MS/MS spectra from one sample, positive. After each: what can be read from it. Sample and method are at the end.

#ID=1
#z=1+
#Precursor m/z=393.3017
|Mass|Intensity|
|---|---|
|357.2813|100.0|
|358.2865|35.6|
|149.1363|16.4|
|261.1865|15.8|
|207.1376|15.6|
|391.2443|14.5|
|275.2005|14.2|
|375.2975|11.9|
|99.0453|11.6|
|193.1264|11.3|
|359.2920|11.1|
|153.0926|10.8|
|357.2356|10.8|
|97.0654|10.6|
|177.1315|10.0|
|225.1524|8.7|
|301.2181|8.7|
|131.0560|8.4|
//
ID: Ion formula C24H41O4+; adduct and structure open. Class: Steroids and steroid derivatives. (p = 0.99). Retention 411 s.
Candidates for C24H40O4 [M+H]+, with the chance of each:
  Deoxycholic acid, CC(CCC(=O)O)C1CCC2C3CCC4CC(O)CCC4(C)C3CC(O)C12C 0.07
  Hyodeoxycholic acid, CC(CCC(=O)O)C1CCC2C3CC(O)C4CC(O)CCC4(C)C3CCC12C 0.04
  Avideoxycholic acid, CC(CCC(=O)O)C1C(O)CC2C3CCC4CC(O)CCC4(C)C3CCC21C 0.03
  none of these 0.86
Fragment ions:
  97.0654 C6H9O+
  99.0453 C5H7O2+
  153.0926 C9H13O2+
  207.1376 C13H19O2+
  225.1524 C13H21O3+
  261.1865 C17H25O2+
  275.2005 C18H27O2+
  357.2813 C24H37O2+ (2 H2O lost)

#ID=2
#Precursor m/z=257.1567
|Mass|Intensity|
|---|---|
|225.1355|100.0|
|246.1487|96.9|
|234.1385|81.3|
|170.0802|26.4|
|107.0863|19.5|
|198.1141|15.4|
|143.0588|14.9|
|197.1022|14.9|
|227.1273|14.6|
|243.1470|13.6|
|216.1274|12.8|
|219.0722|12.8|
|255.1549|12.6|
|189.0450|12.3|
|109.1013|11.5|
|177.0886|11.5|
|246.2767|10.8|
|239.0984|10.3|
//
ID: No annotation. Retention 413 s.

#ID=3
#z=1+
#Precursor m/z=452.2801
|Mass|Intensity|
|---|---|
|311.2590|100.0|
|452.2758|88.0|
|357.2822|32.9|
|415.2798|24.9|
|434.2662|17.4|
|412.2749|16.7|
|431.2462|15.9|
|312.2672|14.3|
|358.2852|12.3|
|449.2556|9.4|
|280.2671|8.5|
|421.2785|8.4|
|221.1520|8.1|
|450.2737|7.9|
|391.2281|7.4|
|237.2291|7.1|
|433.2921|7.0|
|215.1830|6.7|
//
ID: [M+H]+ of LPE 16:1, C21H42NO7P (rule-based lipid annotation). Double-bond position and branching are not determined. Retention 415 s.
Fragment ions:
  215.1830 C16H23+
  280.2671 C18H34NO+
  311.2590 C19H35O3+
  391.2281 C19H36O6P+ (C2H7NO lost)
  434.2662 C21H41NO6P+ (H2O lost)
  452.2758 C21H43NO7P+ (precursor)

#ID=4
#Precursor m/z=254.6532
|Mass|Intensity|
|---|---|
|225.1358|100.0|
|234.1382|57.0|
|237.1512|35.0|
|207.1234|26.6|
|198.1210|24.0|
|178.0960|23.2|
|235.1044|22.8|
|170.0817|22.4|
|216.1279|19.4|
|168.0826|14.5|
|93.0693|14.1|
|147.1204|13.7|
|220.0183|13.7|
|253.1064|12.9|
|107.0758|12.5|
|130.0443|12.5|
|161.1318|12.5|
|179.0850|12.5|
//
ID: Unknown. Retention 416 s.

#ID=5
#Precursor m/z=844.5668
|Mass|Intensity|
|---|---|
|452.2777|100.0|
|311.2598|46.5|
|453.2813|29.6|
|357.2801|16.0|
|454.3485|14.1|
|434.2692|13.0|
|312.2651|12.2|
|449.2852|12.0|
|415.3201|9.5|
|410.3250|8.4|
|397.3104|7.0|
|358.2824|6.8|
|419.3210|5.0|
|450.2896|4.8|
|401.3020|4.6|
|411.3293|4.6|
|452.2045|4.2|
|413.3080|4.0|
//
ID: No confident match or formula. Retention 417 s.

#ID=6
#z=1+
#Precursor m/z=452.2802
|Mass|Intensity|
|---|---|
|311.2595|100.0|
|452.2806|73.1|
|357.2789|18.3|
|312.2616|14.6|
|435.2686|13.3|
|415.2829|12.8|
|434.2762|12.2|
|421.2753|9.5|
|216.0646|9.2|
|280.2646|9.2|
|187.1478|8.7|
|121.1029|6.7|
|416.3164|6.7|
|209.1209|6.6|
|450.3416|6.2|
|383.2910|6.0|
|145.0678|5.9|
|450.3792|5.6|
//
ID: Level 3: LPE 16:1 | C21H42NO7P | [M+H]+. Double-bond position and branching are not determined. Co-elutes with scan 5, which gives this ion as a fragment: possibly formed in the source. Retention 418 s.
Fragment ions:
  121.1029 C9H13+
  187.1478 C14H19+
  280.2646 C18H34NO+
  311.2595 C19H35O3+
  452.2806 C21H43NO7P+ (precursor)

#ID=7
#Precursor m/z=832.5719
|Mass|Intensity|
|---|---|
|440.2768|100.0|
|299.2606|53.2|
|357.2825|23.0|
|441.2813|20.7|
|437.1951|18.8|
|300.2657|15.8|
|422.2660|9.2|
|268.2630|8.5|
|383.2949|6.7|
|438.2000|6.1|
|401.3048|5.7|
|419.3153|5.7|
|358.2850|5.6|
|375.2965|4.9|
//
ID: Unassigned. Retention 419 s.

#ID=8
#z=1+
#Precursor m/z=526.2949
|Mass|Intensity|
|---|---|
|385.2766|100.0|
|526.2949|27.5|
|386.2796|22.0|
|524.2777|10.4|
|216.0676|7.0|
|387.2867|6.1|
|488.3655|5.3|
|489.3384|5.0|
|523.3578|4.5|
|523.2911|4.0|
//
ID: lysophosphatidylethanolamine; LPE 22:6; C27H44NO7P; [M+H]+. Retention 430 s.
Fragment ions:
  216.0676 C12H10NO3+
  385.2766 C25H37O3+
  526.2949 C27H45NO7P+ (precursor)

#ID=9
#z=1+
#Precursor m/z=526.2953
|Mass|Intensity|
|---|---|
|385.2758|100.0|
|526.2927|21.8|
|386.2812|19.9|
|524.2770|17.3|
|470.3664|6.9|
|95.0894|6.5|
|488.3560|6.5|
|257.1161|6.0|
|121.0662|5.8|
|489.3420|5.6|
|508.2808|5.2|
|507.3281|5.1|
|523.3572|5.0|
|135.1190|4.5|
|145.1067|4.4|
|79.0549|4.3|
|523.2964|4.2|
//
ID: Lipid: LPE 22:6 (C27H44NO7P, [M+H]+). Retention 430 s.
Fragment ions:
  79.0549 C6H7+
  121.0662 C8H9O+
  135.1190 C10H15+
  385.2758 C25H37O3+
  508.2808 C27H43NO6P+ (H2O lost)
  526.2927 C27H45NO7P+ (precursor)

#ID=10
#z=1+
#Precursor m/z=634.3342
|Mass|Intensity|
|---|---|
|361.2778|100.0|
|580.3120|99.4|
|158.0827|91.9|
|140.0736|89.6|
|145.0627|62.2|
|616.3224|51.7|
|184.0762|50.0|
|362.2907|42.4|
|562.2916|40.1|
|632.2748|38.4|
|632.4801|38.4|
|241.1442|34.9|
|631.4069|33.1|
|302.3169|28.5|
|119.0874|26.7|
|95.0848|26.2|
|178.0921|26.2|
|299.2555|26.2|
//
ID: Ion C36H45FN3O6+; neutral C36H44FN3O6, RDBE 16; structure open. Retention 432 s.
Fragment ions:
  95.0848 C7H11+
  140.0736 C4H11FNO3+
  145.0627 C5H9N2O3+
  158.0827 C7H12NO3+
  580.3120 C34H43FNO6+ (C2H2N2 lost)
  616.3224 C36H43FN3O5+ (H2O lost)

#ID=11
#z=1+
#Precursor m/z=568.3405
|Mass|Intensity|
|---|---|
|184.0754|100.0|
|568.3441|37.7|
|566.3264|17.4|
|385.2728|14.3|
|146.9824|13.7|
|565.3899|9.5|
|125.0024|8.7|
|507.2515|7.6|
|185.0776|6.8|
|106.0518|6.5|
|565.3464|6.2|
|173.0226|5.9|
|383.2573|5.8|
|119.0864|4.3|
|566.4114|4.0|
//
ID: Ion formula C30H51NO7P+; adduct and structure open. Class: Glycerophospholipids. (p = 0.99). Retention 433 s.
Fragment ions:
  106.0518 C3H8NO3+
  119.0864 C9H11+
  125.0024 C2H6O4P+
  568.3441 C30H51NO7P+ (precursor)

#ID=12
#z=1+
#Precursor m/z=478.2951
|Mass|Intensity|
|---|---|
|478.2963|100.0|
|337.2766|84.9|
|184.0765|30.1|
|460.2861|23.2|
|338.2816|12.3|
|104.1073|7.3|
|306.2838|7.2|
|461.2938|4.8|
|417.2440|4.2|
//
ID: Ion formula C23H45NO7P+; adduct and structure open. Class: Glycerophospholipids. (p = 1.00). Retention 434 s.
Fragment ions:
  104.1073 C5H14NO+
  306.2838 C20H36NO+
  337.2766 C21H37O3+
  417.2440 C21H38O6P+ (C2H7NO lost)
  460.2861 C23H43NO6P+ (H2O lost)
  478.2963 C23H45NO7P+ (precursor)

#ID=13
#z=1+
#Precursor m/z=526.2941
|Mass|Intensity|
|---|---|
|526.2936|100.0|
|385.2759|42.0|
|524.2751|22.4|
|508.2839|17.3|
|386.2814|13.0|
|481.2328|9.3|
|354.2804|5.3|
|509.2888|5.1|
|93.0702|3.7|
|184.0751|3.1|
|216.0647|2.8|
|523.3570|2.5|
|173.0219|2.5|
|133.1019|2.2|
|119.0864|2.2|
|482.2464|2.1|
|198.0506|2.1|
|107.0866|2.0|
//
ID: Ion formula C27H45NO7P+; adduct and structure open. Class: Glycerophospholipids. (p = 1.00). Retention 435 s.
Fragment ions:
  93.0702 C7H9+
  107.0866 C8H11+
  119.0864 C9H11+
  133.1019 C10H13+
  173.0219 C3H10O6P+
  385.2759 C25H37O3+
  481.2328 C25H38O7P+ (C2H7N lost)
  508.2839 C27H43NO6P+ (H2O lost)
  526.2936 C27H45NO7P+ (precursor)

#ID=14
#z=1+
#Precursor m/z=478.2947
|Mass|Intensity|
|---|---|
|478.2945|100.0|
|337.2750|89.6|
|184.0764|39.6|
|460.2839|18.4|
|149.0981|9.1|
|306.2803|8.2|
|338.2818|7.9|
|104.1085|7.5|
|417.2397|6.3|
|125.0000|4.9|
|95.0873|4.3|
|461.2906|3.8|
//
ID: Ion formula C23H45NO7P+; adduct and structure open. Class: Glycerophospholipids. (p = 1.00). Retention 435 s.
Fragment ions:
  95.0873 C7H11+
  104.1085 C5H14NO+
  125.0000 C2H6O4P+
  149.0981 C10H13O+
  306.2803 C20H36NO+
  337.2750 C21H37O3+
  338.2818 C17H41NO3P+
  417.2397 C21H38O6P+ (C2H7NO lost)
  460.2839 C23H43NO6P+ (H2O lost)
  478.2945 C23H45NO7P+ (precursor)

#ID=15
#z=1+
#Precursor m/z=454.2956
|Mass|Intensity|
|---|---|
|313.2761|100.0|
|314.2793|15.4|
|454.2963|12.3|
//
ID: LPE 16:0, C21H44NO7P, [M+H]+; lysophosphatidylethanolamine by its class-specific fragments. Retention 441 s.
Fragment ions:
  313.2761 C19H37O3+
  454.2963 C21H45NO7P+ (precursor)

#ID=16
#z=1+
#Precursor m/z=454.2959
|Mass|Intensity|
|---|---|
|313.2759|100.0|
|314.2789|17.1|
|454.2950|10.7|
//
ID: Fragments are those of a lysophosphatidylethanolamine. Mass fits LPE 16:0, C21H44NO7P, as [M+H]+. The spectrum gives chain length, not branching or attachment site. Retention 443 s.
Fragment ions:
  313.2759 C19H37O3+
  454.2950 C21H45NO7P+ (precursor)

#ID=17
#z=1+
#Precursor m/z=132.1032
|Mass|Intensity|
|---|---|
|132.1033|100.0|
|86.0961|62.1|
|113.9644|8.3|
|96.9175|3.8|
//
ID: Likely formula C6H13NO2 ([M+H]+, ion C6H14NO2+). Class: Carboxylic acids and derivatives. (p = 0.94). Retention 445 s.
Candidates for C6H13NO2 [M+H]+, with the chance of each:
  Isoleucine, CCC(C)C(N)C(=O)O 0.30
  Leucine, CC(C)CC(N)C(=O)O 0.04
  none of these 0.66
Fragment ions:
  86.0961 C5H12N+ (CH2O2 lost)
  132.1033 C6H14NO2+ (precursor)

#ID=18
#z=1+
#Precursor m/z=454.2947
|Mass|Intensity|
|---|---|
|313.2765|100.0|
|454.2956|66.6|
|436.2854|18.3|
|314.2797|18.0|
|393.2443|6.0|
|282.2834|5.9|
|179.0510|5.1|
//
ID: LPE 16:0, C21H44NO7P, [M+H]+; lysophosphatidylethanolamine by its class-specific fragments. The spectrum gives chain length, not branching or attachment site. Retention 448 s.
Fragment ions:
  282.2834 C18H36NO+
  313.2765 C19H37O3+
  393.2443 C19H38O6P+ (C2H7NO lost)
  436.2854 C21H43NO6P+ (H2O lost)
  454.2956 C21H45NO7P+ (precursor)

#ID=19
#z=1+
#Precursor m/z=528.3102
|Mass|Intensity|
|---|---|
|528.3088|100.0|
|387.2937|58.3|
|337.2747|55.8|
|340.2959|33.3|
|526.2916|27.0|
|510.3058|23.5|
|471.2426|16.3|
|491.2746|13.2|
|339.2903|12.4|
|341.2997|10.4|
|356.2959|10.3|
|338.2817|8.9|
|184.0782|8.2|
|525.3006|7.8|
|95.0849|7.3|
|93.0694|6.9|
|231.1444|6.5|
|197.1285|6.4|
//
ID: Ion formula probably C27H47NO7P+. Class: Glycerophospholipids. (p = 0.59). Retention 448 s.
Fragment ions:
  93.0694 C7H9+
  95.0849 C7H11+
  184.0782 C12H10NO+
  337.2747 C21H37O3+
  338.2817 C17H41NO3P+
  339.2903 C21H39O3+
  356.2959 C24H38NO+
  387.2937 C25H39O3+
  510.3058 C27H45NO6P+ (H2O lost)
  528.3088 C27H47NO7P+ (precursor)

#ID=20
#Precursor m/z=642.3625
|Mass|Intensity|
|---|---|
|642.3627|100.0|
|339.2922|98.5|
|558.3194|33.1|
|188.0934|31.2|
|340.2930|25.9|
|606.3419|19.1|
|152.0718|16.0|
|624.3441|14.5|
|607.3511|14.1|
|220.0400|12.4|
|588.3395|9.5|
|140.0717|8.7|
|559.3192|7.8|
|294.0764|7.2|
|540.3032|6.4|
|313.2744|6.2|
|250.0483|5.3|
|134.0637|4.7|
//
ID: Unassigned. Retention 448 s.

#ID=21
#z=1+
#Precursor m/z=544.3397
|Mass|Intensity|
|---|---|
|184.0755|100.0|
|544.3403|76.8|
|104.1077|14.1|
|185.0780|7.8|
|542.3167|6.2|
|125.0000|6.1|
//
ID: lysophosphatidylcholine; LPC 20:4; C28H50NO7P; [M+H]+. The chain is known only by its carbons and double bonds. Retention 449 s.
Fragment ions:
  104.1077 C5H14NO+
  125.0000 C2H6O4P+
  544.3403 C28H51NO7P+ (precursor)

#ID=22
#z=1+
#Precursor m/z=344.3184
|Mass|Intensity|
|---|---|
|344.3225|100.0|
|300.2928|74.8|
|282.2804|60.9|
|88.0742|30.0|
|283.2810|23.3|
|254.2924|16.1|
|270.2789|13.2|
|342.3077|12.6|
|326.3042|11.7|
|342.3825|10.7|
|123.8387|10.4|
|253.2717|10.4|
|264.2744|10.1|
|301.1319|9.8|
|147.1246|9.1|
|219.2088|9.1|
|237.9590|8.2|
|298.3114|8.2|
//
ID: Ion formula C20H42NO3+; adduct and structure open. (p = 0.91). Retention 450 s.
Fragment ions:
  270.2789 C17H36NO+ (C3H6O2 lost)
  282.2804 C18H36NO+ (C2H6O2 lost)
  298.3114 C19H40NO+ (CH2O2 lost)
  300.2928 C18H38NO2+ (C2H4O lost)
  326.3042 C20H40NO2+ (H2O lost)

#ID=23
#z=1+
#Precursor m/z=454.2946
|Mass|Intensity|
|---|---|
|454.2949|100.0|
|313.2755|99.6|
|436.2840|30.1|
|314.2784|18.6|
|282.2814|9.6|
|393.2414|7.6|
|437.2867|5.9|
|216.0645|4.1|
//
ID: [M+H]+ of LPE 16:0, C21H44NO7P (rule-based lipid annotation). Retention 450 s.
Fragment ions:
  282.2814 C18H36NO+
  313.2755 C19H37O3+
  393.2414 C19H38O6P+ (C2H7NO lost)
  436.2840 C21H43NO6P+ (H2O lost)
  454.2949 C21H45NO7P+ (precursor)

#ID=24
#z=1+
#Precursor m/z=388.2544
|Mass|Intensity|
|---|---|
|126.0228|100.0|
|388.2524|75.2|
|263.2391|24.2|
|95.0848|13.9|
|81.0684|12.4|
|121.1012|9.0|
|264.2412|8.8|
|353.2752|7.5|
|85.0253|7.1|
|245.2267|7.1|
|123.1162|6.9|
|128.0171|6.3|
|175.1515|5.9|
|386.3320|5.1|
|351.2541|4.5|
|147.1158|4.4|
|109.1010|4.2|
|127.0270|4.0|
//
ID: Ion formula C20H38NO4S+; adduct and structure open. Class: Fatty Acyls. (p = 0.99). Retention 450 s.
Fragment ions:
  95.0848 C7H11+
  109.1010 C8H13+
  121.1012 C9H13+
  123.1162 C9H15+
  126.0228 C2H8NO3S+
  128.0171 C5H6NOS+
  175.1515 C10H23S+
  245.2267 C18H29+
  263.2391 C18H31O+
  388.2524 C20H38NO4S+ (precursor)

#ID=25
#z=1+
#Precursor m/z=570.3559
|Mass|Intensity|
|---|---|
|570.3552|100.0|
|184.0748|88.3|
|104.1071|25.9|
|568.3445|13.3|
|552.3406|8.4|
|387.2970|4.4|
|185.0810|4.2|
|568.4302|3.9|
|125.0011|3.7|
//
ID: Fragments are those of a lysophosphatidylcholine. Mass fits LPC 22:5, C30H52NO7P, as [M+H]+. Double-bond position and branching are not determined. Retention 452 s.
Fragment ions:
  104.1071 C5H14NO+
  125.0011 C2H6O4P+
  570.3552 C30H53NO7P+ (precursor)

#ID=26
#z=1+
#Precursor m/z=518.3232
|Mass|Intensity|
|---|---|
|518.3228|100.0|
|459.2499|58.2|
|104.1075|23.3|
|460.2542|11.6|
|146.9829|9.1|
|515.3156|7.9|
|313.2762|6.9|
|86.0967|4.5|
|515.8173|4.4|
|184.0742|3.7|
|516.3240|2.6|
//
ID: Level 3: C24H50NO7P | [M+Na]+ | LPC 16:0 or isomer. Branching and the place of the chain on the backbone are not determined. Class: lysophosphatidylcholine. Retention 452 s.
Fragment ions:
  86.0967 C5H12N+
  104.1075 C5H14NO+
  146.9829 C2H5NaO4P+
  313.2762 C19H37O3+
  459.2499 C21H41NaO7P+ (C3H9N lost)
  518.3228 C24H50NNaO7P+ (precursor)

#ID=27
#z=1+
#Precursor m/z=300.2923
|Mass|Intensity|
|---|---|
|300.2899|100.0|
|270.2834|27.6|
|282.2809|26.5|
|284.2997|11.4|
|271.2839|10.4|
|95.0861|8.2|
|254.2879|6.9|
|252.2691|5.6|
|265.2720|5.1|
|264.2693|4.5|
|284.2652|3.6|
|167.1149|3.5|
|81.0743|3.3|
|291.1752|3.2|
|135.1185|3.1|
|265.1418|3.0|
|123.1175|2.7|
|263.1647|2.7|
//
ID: Ion formula C18H38NO2+; adduct and structure open. (p = 0.98). Retention 452 s.
Fragment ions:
  95.0861 C7H11+
  123.1175 C9H15+
  135.1185 C10H15+
  252.2691 C17H34N+ (CH4O2 lost)
  254.2879 C17H36N+ (CH2O2 lost)
  264.2693 C18H34N+ (2 H2O lost)
  270.2834 C17H36NO+ (CH2O lost)
  282.2809 C18H36NO+ (H2O lost)
  300.2899 C18H38NO2+ (precursor)

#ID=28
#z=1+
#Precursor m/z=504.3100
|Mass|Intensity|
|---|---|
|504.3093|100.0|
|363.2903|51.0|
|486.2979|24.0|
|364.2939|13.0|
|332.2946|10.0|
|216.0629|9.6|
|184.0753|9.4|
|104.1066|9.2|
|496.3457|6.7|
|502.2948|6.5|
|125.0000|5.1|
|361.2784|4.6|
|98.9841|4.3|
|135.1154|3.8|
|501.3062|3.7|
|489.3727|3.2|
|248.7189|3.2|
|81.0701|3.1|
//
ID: Ion formula C25H47NO7P+; adduct and structure open. Class: Glycerophospholipids. (p = 0.99). Retention 453 s.
Fragment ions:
  81.0701 C6H9+
  98.9841 H4O4P+
  104.1066 C5H14NO+
  125.0000 C2H6O4P+
  216.0629 C5H15NO6P+
  361.2784 C23H37O3+
  363.2903 C23H39O3+
  486.2979 C25H45NO6P+ (H2O lost)
  504.3093 C25H47NO7P+ (precursor)

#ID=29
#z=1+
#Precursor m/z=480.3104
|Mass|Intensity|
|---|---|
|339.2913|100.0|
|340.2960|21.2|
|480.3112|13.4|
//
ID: Lipid: LPE 18:1 (C23H46NO7P, [M+H]+). Retention 455 s.
Fragment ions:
  339.2913 C21H39O3+
  480.3112 C23H47NO7P+ (precursor)

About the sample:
Species: Mus musculus
Instrument: maXis
Preparation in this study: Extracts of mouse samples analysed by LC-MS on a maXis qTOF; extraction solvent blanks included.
Model: MUP-uPA
Genotype: Cd8a knockout
Data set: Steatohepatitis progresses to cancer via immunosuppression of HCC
